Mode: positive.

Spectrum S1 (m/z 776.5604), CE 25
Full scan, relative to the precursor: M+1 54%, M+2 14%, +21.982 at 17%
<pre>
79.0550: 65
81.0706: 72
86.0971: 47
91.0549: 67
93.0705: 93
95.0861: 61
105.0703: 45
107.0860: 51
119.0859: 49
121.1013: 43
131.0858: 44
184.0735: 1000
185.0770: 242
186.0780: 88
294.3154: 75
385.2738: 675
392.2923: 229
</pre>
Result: Ion formula C45H79NO7P+; adduct and structure open. Likely class: Glycerophospholipids. Elutes at 606 s.
Peak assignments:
79.0550: C6H7+
81.0706: C6H9+
86.0971: C5H12N+
91.0549: C7H7+
93.0705: C7H9+
95.0861: C7H11+
105.0703: C8H9+
107.0860: C8H11+
119.0859: C9H11+
121.1013: C9H13+
131.0858: C10H11+
184.0735: C5H15NO4P+
385.2738: C18H42O6P+

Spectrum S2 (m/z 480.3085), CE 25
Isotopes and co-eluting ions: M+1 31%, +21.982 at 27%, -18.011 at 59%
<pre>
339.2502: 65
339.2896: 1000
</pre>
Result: Fragments are those of a lysophosphatidylethanolamine. Mass fits LPE 18:1, C23H46NO7P, as [M+H]+. Double-bond position and branching are not determined. Elutes at 623 s.

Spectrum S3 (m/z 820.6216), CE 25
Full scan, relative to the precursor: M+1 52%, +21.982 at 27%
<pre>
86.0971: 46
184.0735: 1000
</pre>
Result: [M+H]+ of PC O-40:6, C48H86NO7P (rule-based lipid annotation). Elutes at 600 s.
Peak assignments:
86.0971: C5H12N+
184.0735: C5H15NO4P+

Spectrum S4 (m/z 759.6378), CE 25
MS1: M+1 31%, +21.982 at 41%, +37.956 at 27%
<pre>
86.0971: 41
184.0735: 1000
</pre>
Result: Level 3: SM 38:1;O2 | C43H87N2O6P | [M+H]+. Only the total of carbons and double bonds is known. Elutes at 632 s.
Peak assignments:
86.0971: C5H12N+
184.0735: C5H15NO4P+

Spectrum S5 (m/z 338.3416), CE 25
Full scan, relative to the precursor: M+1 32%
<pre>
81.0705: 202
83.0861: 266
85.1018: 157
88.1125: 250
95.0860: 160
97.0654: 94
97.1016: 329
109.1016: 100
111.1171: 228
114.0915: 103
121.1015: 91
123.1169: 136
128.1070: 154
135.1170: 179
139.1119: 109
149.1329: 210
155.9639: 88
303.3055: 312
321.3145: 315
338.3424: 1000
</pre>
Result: [M+H]+ of FA 22:1 amide, C22H43NO. Elutes at 630 s.
Peak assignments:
81.0705: C6H9+
83.0861: C6H11+
85.1018: C6H13+
88.1125: C5H14N+
95.0860: C7H11+
97.0654: C6H9O+
97.1016: C7H13+
109.1016: C8H13+
111.1171: C8H15+
114.0915: C6H12NO+
121.1015: C9H13+
123.1169: C9H15+
128.1070: C7H14NO+
135.1170: C10H15+
139.1119: C9H15O+
149.1329: C11H17+
303.3055: C22H39+
338.3424: C22H44NO+ precursor

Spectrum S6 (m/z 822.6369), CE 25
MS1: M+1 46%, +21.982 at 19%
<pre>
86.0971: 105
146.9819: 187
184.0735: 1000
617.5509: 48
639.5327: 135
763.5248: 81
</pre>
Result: C48H89NO7P+; most likely C48H88NO7P as [M+H]+. No structure assigned. Likely class: Glycerophospholipids. Elutes at 608 s.
Peak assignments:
86.0971: C5H12N+
184.0735: C5H15NO4P+

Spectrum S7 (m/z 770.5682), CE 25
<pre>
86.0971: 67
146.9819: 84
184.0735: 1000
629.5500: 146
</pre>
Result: Ion formula C43H81NO8P+; adduct and structure open. Likely class: Glycerophospholipids. Elutes at 602 s.
Peak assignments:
86.0971: C5H12N+
184.0735: C5H15NO4P+

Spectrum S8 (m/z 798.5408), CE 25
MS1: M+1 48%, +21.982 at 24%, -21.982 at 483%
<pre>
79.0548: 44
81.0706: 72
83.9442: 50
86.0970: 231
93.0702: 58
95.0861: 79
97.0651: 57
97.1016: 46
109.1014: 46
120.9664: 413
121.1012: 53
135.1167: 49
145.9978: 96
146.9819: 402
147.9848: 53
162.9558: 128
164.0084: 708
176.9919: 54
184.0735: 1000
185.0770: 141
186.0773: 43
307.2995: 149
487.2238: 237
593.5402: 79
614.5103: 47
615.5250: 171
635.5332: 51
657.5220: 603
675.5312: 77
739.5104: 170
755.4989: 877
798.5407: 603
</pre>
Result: Ion formula C45H78NNaO7P+; adduct and structure open. Likely class: Glycerophospholipids. Elutes at 601 s.
Peak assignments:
79.0548: C6H7+
81.0706: C6H9+
86.0970: C5H12N+
93.0702: C7H9+
95.0861: C7H11+
97.0651: C6H9O+
97.1016: C7H13+
109.1014: C8H13+
121.1012: C9H13+
135.1167: C10H15+
145.9978: C2H6NNaO3P+
146.9819: C2H5NaO4P+
164.0084: C2H8NNaO4P+
307.2995: C19H40NaO+
487.2238: C25H37NaO6P+
739.5104: C45H72O6P+
798.5407: C45H78NNaO7P+ precursor

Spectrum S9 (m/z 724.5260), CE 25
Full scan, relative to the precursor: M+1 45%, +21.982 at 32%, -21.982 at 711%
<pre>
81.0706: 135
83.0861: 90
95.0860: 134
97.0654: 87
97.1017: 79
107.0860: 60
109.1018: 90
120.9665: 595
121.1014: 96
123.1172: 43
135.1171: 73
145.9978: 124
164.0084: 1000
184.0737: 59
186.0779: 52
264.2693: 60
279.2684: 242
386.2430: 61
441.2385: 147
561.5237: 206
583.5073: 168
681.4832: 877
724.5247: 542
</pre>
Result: Ion formula C39H76NNaO7P+; adduct and structure open. Likely class: Glycerophospholipids. Elutes at 619 s.
Peak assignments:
81.0706: C6H9+
83.0861: C6H11+
95.0860: C7H11+
97.0654: C6H9O+
97.1017: C7H13+
107.0860: C8H11+
109.1018: C8H13+
121.1014: C9H13+
123.1172: C9H15+
135.1171: C10H15+
145.9978: C2H6NNaO3P+
164.0084: C2H8NNaO4P+
186.0779: C8H12NO4+
264.2693: C18H34N+
441.2385: C21H39NaO6P+
561.5237: C35H70NaO3+
583.5073: C37H68NaO3+
724.5247: C39H76NNaO7P+ precursor

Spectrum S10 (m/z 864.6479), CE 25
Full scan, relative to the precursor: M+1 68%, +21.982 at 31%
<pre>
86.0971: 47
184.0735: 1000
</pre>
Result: C50H91NO8P+; most likely C50H90NO8P as [M+H]+. No structure assigned. Likely class: Glycerophospholipids. Elutes at 628 s.
Peak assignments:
86.0971: C5H12N+
184.0735: C5H15NO4P+

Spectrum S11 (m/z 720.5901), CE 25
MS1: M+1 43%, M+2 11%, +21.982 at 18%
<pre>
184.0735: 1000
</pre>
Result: Ion formula C40H83NO7P+; adduct and structure open. Likely class: Glycerophospholipids. Elutes at 608 s.
Peak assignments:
184.0735: C5H15NO4P+

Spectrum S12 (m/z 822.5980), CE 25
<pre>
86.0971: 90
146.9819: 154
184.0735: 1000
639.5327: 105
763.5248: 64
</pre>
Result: Ion formula C45H86NNaO8P+; adduct and structure open. Likely class: Glycerophospholipids. Another ion of the same compound would help confirm this. Elutes at 605 s.
Peak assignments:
86.0971: C5H12N+
146.9819: C2H5NaO4P+

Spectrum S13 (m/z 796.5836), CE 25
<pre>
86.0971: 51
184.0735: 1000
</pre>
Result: C45H83NO8P+; most likely C45H82NO8P as [M+H]+. No structure assigned. Likely class: Glycerophospholipids. Elutes at 621 s.
Peak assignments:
86.0971: C5H12N+
184.0735: C5H15NO4P+

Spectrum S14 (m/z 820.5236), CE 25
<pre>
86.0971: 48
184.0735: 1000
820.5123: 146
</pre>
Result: Ion formula C42H81KNNaO8P+; adduct and structure open. Another ion of the same compound would help confirm this. Elutes at 604 s.
Peak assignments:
86.0971: C5H12N+

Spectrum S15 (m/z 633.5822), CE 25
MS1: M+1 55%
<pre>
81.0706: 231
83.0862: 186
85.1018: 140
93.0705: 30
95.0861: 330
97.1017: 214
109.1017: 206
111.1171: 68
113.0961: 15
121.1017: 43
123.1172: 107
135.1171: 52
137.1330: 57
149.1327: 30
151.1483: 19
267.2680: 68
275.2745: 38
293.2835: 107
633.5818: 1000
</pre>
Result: C41H77O4+; most likely C41H78O5 as [M+H-H2O]+. No structure assigned. Likely class: Glycerolipids. Elutes at 612 s.
Peak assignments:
81.0706: C6H9+
83.0862: C6H11+
85.1018: C6H13+
93.0705: C7H9+
95.0861: C7H11+
97.1017: C7H13+
109.1017: C8H13+
111.1171: C8H15+
113.0961: C7H13O+
121.1017: C9H13+
123.1172: C9H15+
135.1171: C10H15+
137.1330: C10H17+
149.1327: C11H17+
151.1483: C11H19+
275.2745: C20H35+
633.5818: C41H77O4+ precursor

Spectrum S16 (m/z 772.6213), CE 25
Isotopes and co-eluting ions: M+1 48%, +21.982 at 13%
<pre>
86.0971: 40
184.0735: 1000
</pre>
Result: [M+H]+ of PC O-36:2, C44H86NO7P. Elutes at 625 s.
Peak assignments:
86.0971: C5H12N+
184.0735: C5H15NO4P+

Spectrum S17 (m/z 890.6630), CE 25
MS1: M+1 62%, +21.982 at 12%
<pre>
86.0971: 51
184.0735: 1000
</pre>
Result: [M+H]+ of PC 44:6, C52H92NO8P. Elutes at 624 s.
Peak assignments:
86.0971: C5H12N+
184.0735: C5H15NO4P+

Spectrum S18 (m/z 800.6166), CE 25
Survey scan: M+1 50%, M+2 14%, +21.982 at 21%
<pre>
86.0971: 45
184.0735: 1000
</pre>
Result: C45H87NO8P+; most likely C45H86NO8P as [M+H]+. No structure assigned. Likely class: Glycerophospholipids. Elutes at 608 s.
Peak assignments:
86.0971: C5H12N+
184.0735: C5H15NO4P+

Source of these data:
Mass spectrometer: Thermo Q Exactive Orbitrap
Sample metadata: run type: pooled QC; method: positive ion mode; sample source: Renal cancer cells (RCC4) Factor Value[Ion; material: Renal cancer cells (RCC4); chromatography: Reversed phase; ACQUITY UPLC CSH C18 (150 x 2.1mm,1.7um)
Title: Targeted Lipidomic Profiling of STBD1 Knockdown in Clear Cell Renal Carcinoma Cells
